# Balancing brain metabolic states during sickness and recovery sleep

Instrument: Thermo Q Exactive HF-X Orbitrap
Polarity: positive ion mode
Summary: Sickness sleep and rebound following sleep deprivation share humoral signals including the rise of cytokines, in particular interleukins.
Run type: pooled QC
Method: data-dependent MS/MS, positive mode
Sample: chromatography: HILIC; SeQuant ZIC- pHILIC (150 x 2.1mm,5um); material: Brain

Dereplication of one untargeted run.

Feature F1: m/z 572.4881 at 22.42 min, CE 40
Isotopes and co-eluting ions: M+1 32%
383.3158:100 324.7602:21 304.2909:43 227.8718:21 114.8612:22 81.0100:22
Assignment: Level 3: TG 30:0 | C33H62O6 | [M+NH4]+.
Peak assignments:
  m/z 383.3158 C23H43O4+

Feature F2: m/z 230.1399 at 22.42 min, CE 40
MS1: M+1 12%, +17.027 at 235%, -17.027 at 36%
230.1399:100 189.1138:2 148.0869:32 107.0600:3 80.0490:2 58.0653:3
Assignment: The ion is C12H16N5+. (p = 0.97).
Peak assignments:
  m/z 230.1399 C12H16N5+ precursor
  m/z 189.1138 C10H13N4+
  m/z 148.0869 C8H10N3+
  m/z 107.0600 C6H7N2+
  m/z 80.0490 C5H6N+
  m/z 58.0653 C3H8N+

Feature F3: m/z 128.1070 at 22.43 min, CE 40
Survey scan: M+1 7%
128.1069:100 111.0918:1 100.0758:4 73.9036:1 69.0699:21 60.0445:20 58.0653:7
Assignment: The ion is C7H14NO+. (p = 1.00).
Peak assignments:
  m/z 128.1069 C7H14NO+ precursor
  m/z 100.0758 C5H10NO+
  m/z 69.0699 C5H9+
  m/z 60.0445 C2H6NO+
  m/z 58.0653 C3H8N+

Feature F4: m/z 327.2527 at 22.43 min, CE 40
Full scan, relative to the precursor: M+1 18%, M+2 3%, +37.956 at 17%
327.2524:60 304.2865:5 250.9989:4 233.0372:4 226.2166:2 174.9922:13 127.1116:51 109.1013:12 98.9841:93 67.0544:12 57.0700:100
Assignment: The ion is C19H35O4+. Possibly formed in the source. (p = 0.98).
Peak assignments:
  m/z 327.2524 C19H35O4+ precursor
  m/z 127.1116 C8H15O+
  m/z 109.1013 C8H13+
  m/z 67.0544 C5H7+
  m/z 57.0700 C4H9+

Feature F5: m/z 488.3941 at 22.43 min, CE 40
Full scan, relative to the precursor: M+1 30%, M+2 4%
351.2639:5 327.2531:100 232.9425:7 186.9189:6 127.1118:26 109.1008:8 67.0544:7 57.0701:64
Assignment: The ion is C27H54NO6+. Likely class: Glycerolipids. (p = 1.00).
Peak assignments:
  m/z 327.2531 C19H35O4+
  m/z 127.1118 C8H15O+
  m/z 109.1008 C8H13+
  m/z 67.0544 C5H7+
  m/z 57.0701 C4H9+

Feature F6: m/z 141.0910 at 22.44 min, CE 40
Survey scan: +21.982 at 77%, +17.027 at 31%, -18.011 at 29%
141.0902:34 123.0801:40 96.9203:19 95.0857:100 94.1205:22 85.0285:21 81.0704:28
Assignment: The ion is C8H13O2+. (p = 1.00).
Peak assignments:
  m/z 141.0902 C8H13O2+ precursor
  m/z 123.0801 C8H11O+
  m/z 95.0857 C7H11+
  m/z 85.0285 C4H5O2+
  m/z 81.0704 C6H9+

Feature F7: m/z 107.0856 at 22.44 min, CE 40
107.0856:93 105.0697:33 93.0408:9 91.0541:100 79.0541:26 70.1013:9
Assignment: The ion is C8H11+. (p = 1.00).
Candidates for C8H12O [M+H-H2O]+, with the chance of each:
  2,5-dimethylcyclohexa-2,4-dien-1-ol, CC1=CC=C(C)C(O)C1 7%
  1,5-dimethylcyclohexa-2,4-dien-1-ol, CC1=CC=CC(C)(O)C1 6%
  1,4-dimethylcyclohexa-2,4-dien-1-ol, CC1=CCC(C)(O)C=C1 5%
  none of these 82%
Peak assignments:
  m/z 107.0856 C8H11+ precursor
  m/z 91.0541 C7H7+
  m/z 79.0541 C6H7+

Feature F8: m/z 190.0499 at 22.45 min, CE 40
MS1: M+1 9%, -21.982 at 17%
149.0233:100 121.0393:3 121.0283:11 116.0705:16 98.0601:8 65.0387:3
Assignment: Tentative composition C10H8NO3+. (p = 0.86).
Peak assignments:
  m/z 149.0233 C8H5O3+
  m/z 121.0283 C7H5O2+

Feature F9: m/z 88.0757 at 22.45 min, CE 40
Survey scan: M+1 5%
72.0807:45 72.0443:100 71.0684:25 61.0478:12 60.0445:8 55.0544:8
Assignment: Likely formula C4H9NO ([M+H]+, ion C4H10NO+). (p = 1.00).
Candidates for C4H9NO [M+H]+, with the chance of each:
  Dimethylacetamide, CC(=O)N(C)C 30%
  Isobutyramide, CC(C)C(N)=O 17%
  1-nitrosobutane, CCCCN=O 9%
  Butyramide, CCCC(N)=O 5%
  none of these 39%
Peak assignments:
  m/z 72.0443 C3H6NO+
  m/z 60.0445 C2H6NO+

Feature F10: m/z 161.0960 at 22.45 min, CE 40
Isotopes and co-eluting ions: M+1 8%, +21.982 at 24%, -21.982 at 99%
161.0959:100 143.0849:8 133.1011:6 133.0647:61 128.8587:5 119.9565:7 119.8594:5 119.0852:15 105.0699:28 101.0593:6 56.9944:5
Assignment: The ion is C11H13O+. (p = 1.00).
Peak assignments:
  m/z 161.0959 C11H13O+ precursor
  m/z 143.0849 C11H11+
  m/z 133.1011 C10H13+
  m/z 133.0647 C9H9O+
  m/z 119.0852 C9H11+
  m/z 105.0699 C8H9+

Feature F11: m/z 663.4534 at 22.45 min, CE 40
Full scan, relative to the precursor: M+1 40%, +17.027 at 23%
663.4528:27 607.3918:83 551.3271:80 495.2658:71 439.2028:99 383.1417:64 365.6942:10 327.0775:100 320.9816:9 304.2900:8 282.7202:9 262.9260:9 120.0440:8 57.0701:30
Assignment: Unknown.

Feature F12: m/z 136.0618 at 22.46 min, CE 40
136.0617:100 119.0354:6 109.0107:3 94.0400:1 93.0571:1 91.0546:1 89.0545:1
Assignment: The ion is C5H6N5+. Likely class: Imidazopyrimidines. (p = 1.00).
Peak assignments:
  m/z 136.0617 C5H6N5+ precursor
  m/z 119.0354 C5H3N4+
  m/z 94.0400 C4H4N3+

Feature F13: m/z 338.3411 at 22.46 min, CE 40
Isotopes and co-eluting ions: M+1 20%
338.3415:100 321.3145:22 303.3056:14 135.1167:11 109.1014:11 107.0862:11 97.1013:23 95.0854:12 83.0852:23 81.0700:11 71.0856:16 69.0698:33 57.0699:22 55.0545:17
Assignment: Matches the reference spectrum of FA 22:1 amide: C22H43NO, ion [M+H]+. Belongs to fatty acid amide.
Peak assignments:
  m/z 338.3415 C22H44NO+ precursor
  m/z 321.3145 C22H41O+
  m/z 135.1167 C10H15+
  m/z 109.1014 C8H13+
  m/z 107.0862 C8H11+
  m/z 97.1013 C7H13+
  m/z 95.0854 C7H11+
  m/z 83.0852 C6H11+
  m/z 81.0700 C6H9+
  m/z 71.0856 C5H11+
  m/z 69.0698 C5H9+
  m/z 57.0699 C4H9+
  m/z 55.0545 C4H7+

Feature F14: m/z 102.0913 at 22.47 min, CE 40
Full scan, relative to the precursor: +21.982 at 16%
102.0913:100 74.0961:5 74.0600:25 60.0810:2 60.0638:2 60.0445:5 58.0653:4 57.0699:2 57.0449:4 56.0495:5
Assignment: The ion is C5H12NO+. Likely class: Carboxylic acids and derivatives. (p = 1.00).
Peak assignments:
  m/z 102.0913 C5H12NO+ precursor
  m/z 74.0961 C4H12N+
  m/z 74.0600 C3H8NO+
  m/z 60.0810 C3H10N+
  m/z 60.0445 C2H6NO+
  m/z 58.0653 C3H8N+
  m/z 57.0699 C4H9+
  m/z 56.0495 C3H6N+

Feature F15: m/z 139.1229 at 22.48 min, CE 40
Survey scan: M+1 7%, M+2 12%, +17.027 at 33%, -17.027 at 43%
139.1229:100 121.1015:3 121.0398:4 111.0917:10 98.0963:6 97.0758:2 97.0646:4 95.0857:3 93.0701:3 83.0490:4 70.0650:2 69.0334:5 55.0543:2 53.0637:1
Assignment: The ion is C8H15N2+. (p = 1.00).
Peak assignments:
  m/z 139.1229 C8H15N2+ precursor
  m/z 111.0917 C6H11N2+
  m/z 98.0963 C6H12N+
  m/z 97.0758 C5H9N2+
  m/z 95.0857 C7H11+
  m/z 93.0701 C7H9+
  m/z 70.0650 C4H8N+
  m/z 55.0543 C4H7+

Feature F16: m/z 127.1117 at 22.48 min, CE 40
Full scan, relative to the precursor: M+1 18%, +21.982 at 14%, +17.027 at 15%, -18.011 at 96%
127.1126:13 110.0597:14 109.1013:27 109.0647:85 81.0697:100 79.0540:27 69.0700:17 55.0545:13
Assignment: The ion is C8H15O+. Possibly formed in the source. (p = 1.00).
Peak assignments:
  m/z 127.1126 C8H15O+ precursor
  m/z 109.1013 C8H13+
  m/z 81.0697 C6H9+
  m/z 79.0540 C6H7+
  m/z 69.0700 C5H9+
  m/z 55.0545 C4H7+

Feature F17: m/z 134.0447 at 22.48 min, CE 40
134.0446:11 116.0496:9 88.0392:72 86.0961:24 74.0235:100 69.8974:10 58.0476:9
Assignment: [M+H]+ of C4H7NO4: Aspartic acid, NC(CC(=O)O)C(=O)O. Likely class: Carboxylic acids and derivatives. (p = 0.95).
Candidates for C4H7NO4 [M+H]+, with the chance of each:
  Aspartic acid, NC(CC(=O)O)C(=O)O 95%
  none of these 5%
Peak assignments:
  m/z 134.0446 C4H8NO4+ precursor
  m/z 88.0392 C3H6NO2+
  m/z 74.0235 C2H4NO2+

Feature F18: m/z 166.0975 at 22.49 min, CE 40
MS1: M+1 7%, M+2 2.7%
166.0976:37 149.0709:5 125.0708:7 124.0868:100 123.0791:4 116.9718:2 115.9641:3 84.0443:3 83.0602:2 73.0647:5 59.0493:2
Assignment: The ion is C8H12N3O+. (p = 0.99).
Peak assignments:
  m/z 166.0976 C8H12N3O+ precursor
  m/z 149.0709 C8H9N2O+
  m/z 125.0708 C6H9N2O+
  m/z 124.0868 C6H10N3+
  m/z 73.0647 C4H9O+

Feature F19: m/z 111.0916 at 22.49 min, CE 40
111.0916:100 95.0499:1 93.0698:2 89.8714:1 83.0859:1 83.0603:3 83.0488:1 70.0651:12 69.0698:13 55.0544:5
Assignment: The ion is C6H11N2+. (p = 1.00).
Peak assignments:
  m/z 111.0916 C6H11N2+ precursor
  m/z 83.0603 C4H7N2+
  m/z 70.0651 C4H8N+
  m/z 69.0698 C5H9+
  m/z 55.0544 C4H7+

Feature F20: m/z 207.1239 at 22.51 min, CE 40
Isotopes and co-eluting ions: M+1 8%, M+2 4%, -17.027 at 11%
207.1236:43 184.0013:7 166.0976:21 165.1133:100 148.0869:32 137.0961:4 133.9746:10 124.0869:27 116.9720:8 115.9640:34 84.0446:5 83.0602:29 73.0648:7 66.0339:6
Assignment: The ion is C10H15N4O+. (p = 0.95).
Peak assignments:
  m/z 207.1236 C10H15N4O+ precursor
  m/z 166.0976 C8H12N3O+
  m/z 165.1133 C8H13N4+
  m/z 148.0869 C8H10N3+
  m/z 124.0869 C6H10N3+
  m/z 84.0446 C4H6NO+
  m/z 83.0602 C4H7N2+
  m/z 73.0648 C4H9O+
  m/z 66.0339 C4H4N+

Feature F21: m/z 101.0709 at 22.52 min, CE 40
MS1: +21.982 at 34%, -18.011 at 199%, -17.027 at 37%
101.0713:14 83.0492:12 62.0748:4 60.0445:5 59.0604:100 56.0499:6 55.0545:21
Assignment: Likely formula C4H8N2O ([M+H]+, ion C4H9N2O+). (p = 0.96).
Peak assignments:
  m/z 101.0713 C4H9N2O+ precursor
  m/z 60.0445 C2H6NO+
  m/z 59.0604 C2H7N2+
  m/z 56.0499 C3H6N+

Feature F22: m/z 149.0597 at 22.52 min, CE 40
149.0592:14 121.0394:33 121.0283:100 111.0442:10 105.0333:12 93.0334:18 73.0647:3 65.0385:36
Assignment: The ion is C9H9O2+. (p = 1.00).
Candidates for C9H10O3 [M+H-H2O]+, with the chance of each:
  Ethyl salicylate, CCOC(=O)c1ccccc1O 20%
  2-Ethoxybenzoic acid, CCOc1ccccc1C(=O)O 3%
  none of these 77%
Peak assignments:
  m/z 149.0592 C9H9O2+ precursor
  m/z 121.0283 C7H5O2+
  m/z 111.0442 C6H7O2+
  m/z 105.0333 C7H5O+
  m/z 93.0334 C6H5O+
  m/z 65.0385 C5H5+

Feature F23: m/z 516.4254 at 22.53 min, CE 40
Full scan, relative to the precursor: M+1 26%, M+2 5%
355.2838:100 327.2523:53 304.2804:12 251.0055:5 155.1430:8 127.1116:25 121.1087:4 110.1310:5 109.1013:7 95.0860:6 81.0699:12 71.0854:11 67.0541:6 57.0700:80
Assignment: Likely formula C29H54O6 ([M+NH4]+, ion C29H58NO6+). (p = 0.97).
Peak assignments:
  m/z 355.2838 C21H39O4+
  m/z 327.2523 C19H35O4+
  m/z 155.1430 C10H19O+
  m/z 127.1116 C8H15O+
  m/z 109.1013 C8H13+
  m/z 95.0860 C7H11+
  m/z 81.0699 C6H9+
  m/z 71.0854 C5H11+
  m/z 67.0541 C5H7+
  m/z 57.0700 C4H9+

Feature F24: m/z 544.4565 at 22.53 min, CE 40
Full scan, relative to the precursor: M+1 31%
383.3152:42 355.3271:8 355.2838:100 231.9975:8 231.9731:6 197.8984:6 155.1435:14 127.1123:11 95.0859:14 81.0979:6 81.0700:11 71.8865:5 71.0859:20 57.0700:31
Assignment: Likely formula C31H58O6 ([M+NH4]+, ion C31H62NO6+). Likely class: Glycerolipids. (p = 0.97).
Peak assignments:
  m/z 383.3152 C23H43O4+
  m/z 355.2838 C21H39O4+
  m/z 155.1435 C10H19O+
  m/z 127.1123 C8H15O+
  m/z 95.0859 C7H11+
  m/z 81.0700 C6H9+
  m/z 71.0859 C5H11+
  m/z 57.0700 C4H9+

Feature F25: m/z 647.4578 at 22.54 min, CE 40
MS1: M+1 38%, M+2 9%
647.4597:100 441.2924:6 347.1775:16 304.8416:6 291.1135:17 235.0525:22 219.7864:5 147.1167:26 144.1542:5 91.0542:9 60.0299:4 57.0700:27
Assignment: Likely formula C42H63O3P ([M+H]+, ion C42H64O3P+). Likely class: Benzene and substituted derivatives. (p = 0.94).
Candidates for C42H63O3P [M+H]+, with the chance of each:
  Irgafos 168, CC(C)(C)c1ccc(OP(Oc2ccc(C(C)(C)C)cc2C(C)(C)C)Oc2ccc(C(C)(C)C)cc2C(C)(C)C)c(C(C)(C)C)c1 30%
  tris(3,5-ditert-butylphenyl) phosphite, CC(C)(C)c1cc(OP(Oc2cc(C(C)(C)C)cc(C(C)(C)C)c2)Oc2cc(C(C)(C)C)cc(C(C)(C)C)c2)cc(C(C)(C)C)c1 7%
  none of these 63%
Peak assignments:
  m/z 647.4597 C42H64O3P+ precursor
  m/z 347.1775 C20H28O3P+
  m/z 291.1135 C16H20O3P+
  m/z 235.0525 C12H12O3P+
  m/z 147.1167 C11H15+
  m/z 91.0542 C7H7+
  m/z 57.0700 C4H9+

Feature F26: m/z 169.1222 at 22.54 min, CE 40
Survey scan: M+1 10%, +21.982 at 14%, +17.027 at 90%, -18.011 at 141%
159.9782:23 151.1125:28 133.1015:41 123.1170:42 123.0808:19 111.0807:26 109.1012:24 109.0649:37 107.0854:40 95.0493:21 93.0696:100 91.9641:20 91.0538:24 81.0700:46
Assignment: Likely formula C10H16O2 ([M+H]+, ion C10H17O2+). Likely class: Lactones. (p = 0.97).
Peak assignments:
  m/z 151.1125 C10H15O+
  m/z 133.1015 C10H13+
  m/z 123.1170 C9H15+
  m/z 123.0808 C8H11O+
  m/z 111.0807 C7H11O+
  m/z 109.1012 C8H13+
  m/z 109.0649 C7H9O+
  m/z 107.0854 C8H11+
  m/z 95.0493 C6H7O+
  m/z 93.0696 C7H9+
  m/z 91.0538 C7H7+
  m/z 81.0700 C6H9+

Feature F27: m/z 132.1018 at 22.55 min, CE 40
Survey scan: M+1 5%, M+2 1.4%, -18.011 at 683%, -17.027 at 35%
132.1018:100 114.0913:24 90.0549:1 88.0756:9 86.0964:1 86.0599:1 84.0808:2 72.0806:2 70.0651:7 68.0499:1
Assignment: [M+H]+ of C6H13NO2. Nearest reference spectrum 4-(2-Hydroxyethyl)morpholine, C(CO)N1CCOCC1; the fit is partial, so an isomer is as likely.
Peak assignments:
  m/z 132.1018 C6H14NO2+ precursor
  m/z 114.0913 C6H12NO+
  m/z 88.0756 C4H10NO+
  m/z 86.0964 C5H12N+
  m/z 84.0808 C5H10N+
  m/z 70.0651 C4H8N+

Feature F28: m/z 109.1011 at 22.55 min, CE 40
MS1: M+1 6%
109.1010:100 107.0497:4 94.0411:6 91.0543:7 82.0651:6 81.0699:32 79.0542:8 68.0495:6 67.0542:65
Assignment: The ion is C8H13+. (p = 1.00).
Peak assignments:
  m/z 109.1010 C8H13+ precursor
  m/z 81.0699 C6H9+
  m/z 79.0542 C6H7+
  m/z 67.0542 C5H7+

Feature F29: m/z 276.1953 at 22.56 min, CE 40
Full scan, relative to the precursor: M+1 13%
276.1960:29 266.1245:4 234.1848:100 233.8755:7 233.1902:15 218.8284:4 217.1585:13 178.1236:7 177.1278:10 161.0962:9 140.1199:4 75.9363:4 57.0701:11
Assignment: The ion is C17H26NO2+. (p = 0.93).
Candidates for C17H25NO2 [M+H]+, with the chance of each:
  CC(C)(C)c1cc(C2CC(=O)N2)cc(C(C)(C)C)c1O (in silico) 10%
  3-(3,5-ditert-butyl-2-hydroxyphenyl)prop-2-enamide, CC(C)(C)c1cc(C=CC(N)=O)c(O)c(C(C)(C)C)c1 3%
  none of these 87%
Peak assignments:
  m/z 276.1960 C17H26NO2+ precursor
  m/z 234.1848 C15H24NO+
  m/z 233.1902 C16H25O+
  m/z 217.1585 C15H21O+
  m/z 177.1278 C12H17O+
  m/z 161.0962 C11H13O+
  m/z 57.0701 C4H9+

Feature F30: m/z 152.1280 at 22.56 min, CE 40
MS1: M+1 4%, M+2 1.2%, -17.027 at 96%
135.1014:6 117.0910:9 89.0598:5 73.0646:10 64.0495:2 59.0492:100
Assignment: Likely formula C6H14O3 ([M+NH4]+, ion C6H18NO3+). Likely class: Organooxygen compounds. (p = 0.98).
Peak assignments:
  m/z 135.1014 C6H15O3+
  m/z 117.0910 C6H13O2+
  m/z 89.0598 C4H9O2+
  m/z 73.0646 C4H9O+
  m/z 59.0492 C3H7O+
